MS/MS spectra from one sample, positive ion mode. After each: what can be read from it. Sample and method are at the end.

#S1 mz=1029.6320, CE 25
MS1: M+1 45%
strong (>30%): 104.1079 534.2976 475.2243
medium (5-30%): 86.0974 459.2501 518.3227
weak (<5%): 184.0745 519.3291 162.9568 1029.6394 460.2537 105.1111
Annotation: The ion is C48H100KN2O14P2+. This ion alone may not settle the call. RT 2.0 min.

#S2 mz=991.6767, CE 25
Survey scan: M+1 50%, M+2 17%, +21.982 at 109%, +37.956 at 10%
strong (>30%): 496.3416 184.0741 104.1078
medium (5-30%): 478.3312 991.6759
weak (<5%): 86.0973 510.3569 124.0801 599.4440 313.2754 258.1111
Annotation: Fragment formulas: 184.0741 C5H15NO4P+, 104.1078 C5H14NO+. The ion is C48H101N2O14P2+. RT 2.1 min.

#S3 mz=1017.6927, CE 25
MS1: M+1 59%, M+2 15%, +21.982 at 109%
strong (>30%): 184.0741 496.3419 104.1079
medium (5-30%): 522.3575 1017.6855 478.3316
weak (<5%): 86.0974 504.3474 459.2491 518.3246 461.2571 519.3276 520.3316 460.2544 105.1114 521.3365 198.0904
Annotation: Not annotated. RT 2.1 min.

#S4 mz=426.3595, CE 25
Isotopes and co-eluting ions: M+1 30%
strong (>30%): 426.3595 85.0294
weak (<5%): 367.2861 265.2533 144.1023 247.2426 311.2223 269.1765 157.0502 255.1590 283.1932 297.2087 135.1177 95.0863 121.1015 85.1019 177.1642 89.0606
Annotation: Fragment formulas: 367.2861 C22H39O4+, 85.0294 C4H5O2+. The ion is C25H48NO4+. RT 2.1 min.

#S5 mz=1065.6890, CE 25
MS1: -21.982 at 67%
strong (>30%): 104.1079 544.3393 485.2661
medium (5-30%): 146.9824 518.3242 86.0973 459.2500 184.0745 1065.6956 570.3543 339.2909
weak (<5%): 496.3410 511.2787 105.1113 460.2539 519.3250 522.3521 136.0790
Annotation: Main product ions: 146.9824 C2H5NaO4P+, 104.1079 C5H14NO+, 86.0973 C5H12N+. The ion is C52H104N2NaO14P2+. RT 2.1 min.

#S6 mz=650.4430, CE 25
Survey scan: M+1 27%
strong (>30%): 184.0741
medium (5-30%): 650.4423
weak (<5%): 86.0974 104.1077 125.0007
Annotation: The ion is C33H65NO9P+. RT 2.2 min.

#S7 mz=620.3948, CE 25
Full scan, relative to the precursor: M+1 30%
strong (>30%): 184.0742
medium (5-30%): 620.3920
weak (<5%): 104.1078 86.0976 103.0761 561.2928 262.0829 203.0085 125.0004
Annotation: The ion is C31H59NO9P+. RT 2.2 min.

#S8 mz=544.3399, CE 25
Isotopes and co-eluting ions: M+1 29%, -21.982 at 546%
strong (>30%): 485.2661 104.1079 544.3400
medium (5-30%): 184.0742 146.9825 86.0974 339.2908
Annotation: Fragments: 485.2661 C23H43NaO7P+, 146.9825 C2H5NaO4P+, 104.1079 C5H14NO+, 86.0974 C5H12N+. The ion is C26H52NNaO7P+. RT 2.2 min.

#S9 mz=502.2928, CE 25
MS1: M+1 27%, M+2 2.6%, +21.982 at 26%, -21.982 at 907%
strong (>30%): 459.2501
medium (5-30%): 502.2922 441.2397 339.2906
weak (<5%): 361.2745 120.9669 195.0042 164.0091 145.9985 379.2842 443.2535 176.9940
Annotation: Fragments: 441.2397 C21H39NaO6P+, 361.2745 C21H38NaO3+, 339.2906 C19H40NaO3+, 195.0042 C3H9NaO6P+, 164.0091 C2H8NNaO4P+, 145.9985 C2H6NNaO3P+. [M+Na]+ of LPE 18:1, C23H46NO7P; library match, given at the level the spectrum supports. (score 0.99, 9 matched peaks). RT 2.3 min.

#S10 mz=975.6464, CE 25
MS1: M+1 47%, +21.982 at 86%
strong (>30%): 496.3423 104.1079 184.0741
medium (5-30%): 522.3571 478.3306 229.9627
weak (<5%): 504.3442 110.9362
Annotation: Unknown. RT 2.3 min.

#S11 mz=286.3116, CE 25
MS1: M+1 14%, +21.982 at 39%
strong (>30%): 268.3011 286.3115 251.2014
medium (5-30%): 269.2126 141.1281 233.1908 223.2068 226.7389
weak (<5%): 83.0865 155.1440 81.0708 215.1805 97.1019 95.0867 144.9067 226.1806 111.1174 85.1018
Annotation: Fragment formulas: 268.3011 C18H38N+, 141.1281 C9H17O+. Ion C18H40NO+, likely [M+H]+ of C18H39NO; structure open. RT 2.3 min.

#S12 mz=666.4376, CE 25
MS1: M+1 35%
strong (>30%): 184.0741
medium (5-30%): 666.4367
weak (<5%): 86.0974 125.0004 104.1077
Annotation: The ion is C33H65NO10P+. RT 2.3 min.

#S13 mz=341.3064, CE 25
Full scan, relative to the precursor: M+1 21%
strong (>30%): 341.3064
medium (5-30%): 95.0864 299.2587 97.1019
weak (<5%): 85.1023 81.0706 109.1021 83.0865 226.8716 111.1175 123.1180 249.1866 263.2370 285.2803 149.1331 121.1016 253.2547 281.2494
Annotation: Fragments: 97.1019 C7H13+, 95.0864 C7H11+. The ion is C21H41O3+. Possibly formed in the source. RT 2.4 min.

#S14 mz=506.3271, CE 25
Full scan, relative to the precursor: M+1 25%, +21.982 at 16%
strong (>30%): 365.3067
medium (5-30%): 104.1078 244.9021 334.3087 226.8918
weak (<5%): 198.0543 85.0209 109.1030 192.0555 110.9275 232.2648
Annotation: Level 3: LPE 20:2 | C25H48NO7P | [M+H]+. RT 2.4 min.

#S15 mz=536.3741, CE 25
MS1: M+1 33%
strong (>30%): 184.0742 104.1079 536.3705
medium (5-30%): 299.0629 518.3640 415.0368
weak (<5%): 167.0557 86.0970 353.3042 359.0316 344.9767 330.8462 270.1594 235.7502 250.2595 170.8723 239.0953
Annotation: Assigned ions: 184.0742 C5H15NO4P+, 104.1079 C5H14NO+. LPC 19:1, C27H54NO7P, [M+H]+; lysophosphatidylcholine by its class-specific fragments. RT 2.5 min.

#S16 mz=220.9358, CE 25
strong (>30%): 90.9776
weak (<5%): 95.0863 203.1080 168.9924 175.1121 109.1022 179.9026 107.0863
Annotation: No annotation. RT 2.5 min.

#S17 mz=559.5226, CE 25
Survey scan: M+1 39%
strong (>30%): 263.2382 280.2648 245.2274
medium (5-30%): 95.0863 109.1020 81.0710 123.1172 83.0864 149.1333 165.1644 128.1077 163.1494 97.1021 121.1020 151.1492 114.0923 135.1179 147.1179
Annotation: Fragment formulas: 280.2648 C18H34NO+, 263.2382 C18H31O+, 109.1020 C8H13+, 95.0863 C7H11+. The ion is C36H67N2O2+. RT 2.6 min.

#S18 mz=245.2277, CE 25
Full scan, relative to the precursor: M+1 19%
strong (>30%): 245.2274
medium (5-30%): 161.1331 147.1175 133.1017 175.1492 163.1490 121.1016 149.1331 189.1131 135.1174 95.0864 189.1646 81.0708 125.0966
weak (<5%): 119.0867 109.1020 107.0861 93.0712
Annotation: Assigned ions: 175.1492 C13H19+, 161.1331 C12H17+, 147.1175 C11H15+, 133.1017 C10H13+. The ion is C18H29+. RT 2.6 min.
Structure candidates for C18H30O [M+H-H2O]+, most likely first: octadeca-7,9,12,15-tetraen-6-ol, CCC=CCC=CCC=CC=CC(O)CCCCC, p=0.06; octadeca-6,10,12,15-tetraen-9-ol, CCC=CCC=CC=CC(O)CC=CCCCCC, p=0.06; octadeca-4,6,9,12-tetraen-3-ol, CCCCCC=CCC=CCC=CC=CC(O)CC, p=0.04; not listed, p=0.84

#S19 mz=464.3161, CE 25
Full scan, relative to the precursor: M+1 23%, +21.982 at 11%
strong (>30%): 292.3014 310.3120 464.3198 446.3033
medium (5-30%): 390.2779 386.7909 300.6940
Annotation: Lipid LPE O-18:2 (C23H46NO6P, [M+H]+); chains and positions are not fixed. RT 2.6 min.

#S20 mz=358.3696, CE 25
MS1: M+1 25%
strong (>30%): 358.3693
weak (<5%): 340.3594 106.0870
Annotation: The ion is C22H48NO2+. RT 2.7 min.

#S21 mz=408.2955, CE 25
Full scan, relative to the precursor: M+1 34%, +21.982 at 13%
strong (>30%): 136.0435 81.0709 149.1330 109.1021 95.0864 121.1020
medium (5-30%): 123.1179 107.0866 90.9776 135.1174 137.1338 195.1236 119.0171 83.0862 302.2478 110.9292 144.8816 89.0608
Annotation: Assigned ions: 149.1330 C11H17+, 136.0435 C4H10NO2S+, 81.0709 C6H9+. Ion C24H42NO2S+, likely [M+H]+ of C24H41NO2S; structure open. RT 2.7 min.
Structure candidates for C24H41NO2S [M+H]+, most likely first: COC(=O)C(N)CSCC=C(C)CCC=C(C)CCC=C(C)CCC=C(C)C, p=0.37; COC(=O)C(CS)NCC=C(C)CCC=C(C)CCC=C(C)CCC=C(C)C, p=0.04; COC(=O)C(N)CSC(C=C(C)CCC=C(C)C)CC=C(C)CCC=C(C)C, p=0.03; not listed, p=0.56

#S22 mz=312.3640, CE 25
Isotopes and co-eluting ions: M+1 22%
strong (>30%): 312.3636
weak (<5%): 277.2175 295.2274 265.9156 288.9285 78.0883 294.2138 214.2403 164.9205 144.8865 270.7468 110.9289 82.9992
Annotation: Not annotated. RT 2.7 min.

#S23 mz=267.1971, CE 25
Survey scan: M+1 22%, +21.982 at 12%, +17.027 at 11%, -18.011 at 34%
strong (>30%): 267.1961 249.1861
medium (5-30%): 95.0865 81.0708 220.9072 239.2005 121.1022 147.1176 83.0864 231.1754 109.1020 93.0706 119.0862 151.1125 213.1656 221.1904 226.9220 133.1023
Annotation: Unassigned. RT 2.8 min.

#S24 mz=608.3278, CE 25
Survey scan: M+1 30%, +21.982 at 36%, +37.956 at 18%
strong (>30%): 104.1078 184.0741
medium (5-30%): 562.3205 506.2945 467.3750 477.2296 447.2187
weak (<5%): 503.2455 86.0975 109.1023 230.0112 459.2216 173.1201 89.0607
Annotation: Unassigned. RT 2.8 min.

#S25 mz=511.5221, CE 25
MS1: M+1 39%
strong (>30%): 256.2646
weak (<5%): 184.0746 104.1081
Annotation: The ion is C32H67N2O2+. RT 3.0 min.

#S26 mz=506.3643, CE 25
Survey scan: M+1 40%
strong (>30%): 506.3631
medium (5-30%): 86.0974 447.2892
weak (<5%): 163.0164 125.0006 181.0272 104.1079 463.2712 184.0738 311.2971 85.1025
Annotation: Fragment formulas: 447.2892 C23H44O6P+, 181.0272 C5H10O5P+, 163.0164 C5H8O4P+, 125.0006 C2H6O4P+, 104.1079 C5H14NO+, 86.0974 C5H12N+. The ion is C26H53NO6P+. RT 3.0 min.

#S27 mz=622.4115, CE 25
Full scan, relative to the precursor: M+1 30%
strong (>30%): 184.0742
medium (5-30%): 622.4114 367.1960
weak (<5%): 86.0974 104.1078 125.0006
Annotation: Ion C31H61NO9P+, likely [M]+ of C31H61NO9P; structure open. RT 3.0 min.

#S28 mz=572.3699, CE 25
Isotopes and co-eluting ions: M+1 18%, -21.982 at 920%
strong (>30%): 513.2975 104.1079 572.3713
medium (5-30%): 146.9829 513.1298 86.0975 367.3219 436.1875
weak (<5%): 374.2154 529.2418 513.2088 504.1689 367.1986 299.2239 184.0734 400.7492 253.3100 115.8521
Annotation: Assigned ions: 513.2975 C25H47NaO7P+, 146.9829 C2H5NaO4P+, 104.1079 C5H14NO+. Ion C28H56NNaO7P+, likely [M+Na]+ of C28H56NO7P; structure open. RT 3.0 min.

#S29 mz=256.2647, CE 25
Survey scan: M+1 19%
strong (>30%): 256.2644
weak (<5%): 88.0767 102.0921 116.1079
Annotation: Peaks explained: 116.1079 C6H14NO+, 102.0921 C5H12NO+, 88.0767 C4H10NO+. The ion is C16H34NO+. Possibly formed in the source. RT 3.0 min.

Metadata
Mass spectrometer: Thermo Q Exactive Plus Orbitrap
Method: positive mode, reversed phase C18
Run type: pooled QC
Sample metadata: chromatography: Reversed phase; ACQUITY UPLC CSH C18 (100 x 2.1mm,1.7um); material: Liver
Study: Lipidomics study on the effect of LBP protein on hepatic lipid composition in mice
